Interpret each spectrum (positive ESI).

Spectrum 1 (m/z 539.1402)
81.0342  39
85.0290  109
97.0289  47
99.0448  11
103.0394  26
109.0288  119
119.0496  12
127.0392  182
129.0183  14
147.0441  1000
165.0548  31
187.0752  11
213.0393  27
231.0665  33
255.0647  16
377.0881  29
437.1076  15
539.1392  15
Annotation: Ion formula C24H27O14+; adduct and structure open. Confidence 0.98. Retention time: 362 s.
Peak formulas, by exact mass: 85.0290 C4H5O2+ | 97.0289 C5H5O2+ | 109.0288 C6H5O2+ | 127.0392 C6H7O3+ | 147.0441 C9H7O2+ | 539.1392 C24H27O14+ (precursor)

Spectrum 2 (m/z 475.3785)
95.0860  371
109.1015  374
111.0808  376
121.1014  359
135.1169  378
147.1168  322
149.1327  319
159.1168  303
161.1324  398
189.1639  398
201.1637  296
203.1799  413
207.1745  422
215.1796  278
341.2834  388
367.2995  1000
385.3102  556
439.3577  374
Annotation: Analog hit: Protopanaxatriol | CC(C)=CCCC(C)(O)C1CCC2(C)C1C(O)CC1C3(C)CCC(O)C(C)(C)C3C(O)CC12C | [M+H-H2O]+ | delta +15.9949 | +O. 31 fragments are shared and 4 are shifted. Ion formula C30H51O4+. Treat the relationship as a lead only. Retention time: 362 s.
Peak formulas, by exact mass: 95.0860 C7H11+ | 109.1015 C8H13+ | 111.0808 C7H11O+ | 121.1014 C9H13+ | 135.1169 C10H15+ | 147.1168 C11H15+ | 149.1327 C11H17+ | 159.1168 C12H15+ | 161.1324 C12H17+ | 189.1639 C14H21+ | 201.1637 C15H21+ | 203.1799 C15H23+ | 207.1745 C14H23O+ | 215.1796 C16H23+ | 439.3577 C30H47O2+ (2 H2O lost)

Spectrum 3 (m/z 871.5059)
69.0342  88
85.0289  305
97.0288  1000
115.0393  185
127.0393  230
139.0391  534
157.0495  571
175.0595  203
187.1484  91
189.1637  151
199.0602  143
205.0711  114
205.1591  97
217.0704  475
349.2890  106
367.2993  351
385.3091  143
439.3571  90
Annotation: Ion C45H75O16+, likely [M+H]+ of C45H74O16; structure open. Class: Steroids and steroid derivatives. Confidence 0.96. Retention time: 362 s.
Peak formulas, by exact mass: 69.0342 C4H5O+ | 85.0289 C4H5O2+ | 97.0288 C5H5O2+ | 115.0393 C5H7O3+ | 127.0393 C6H7O3+ | 139.0391 C7H7O3+ | 157.0495 C7H9O4+ | 175.0595 C7H11O5+ | 187.1484 C14H19+ | 189.1637 C14H21+ | 199.0602 C9H11O5+ | 205.0711 C8H13O6+ | 205.1591 C14H21O+ | 217.0704 C9H13O6+ | 349.2890 C26H37+ | 367.2993 C26H39O+ | 439.3571 C30H47O2+

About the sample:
Organism: Asplenium musifolium
MS platform: Orbitrap Fusion
Material: leaf
Setting: botanical garden, adult live plants
Project: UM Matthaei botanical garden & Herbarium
Tags: Plant peptides
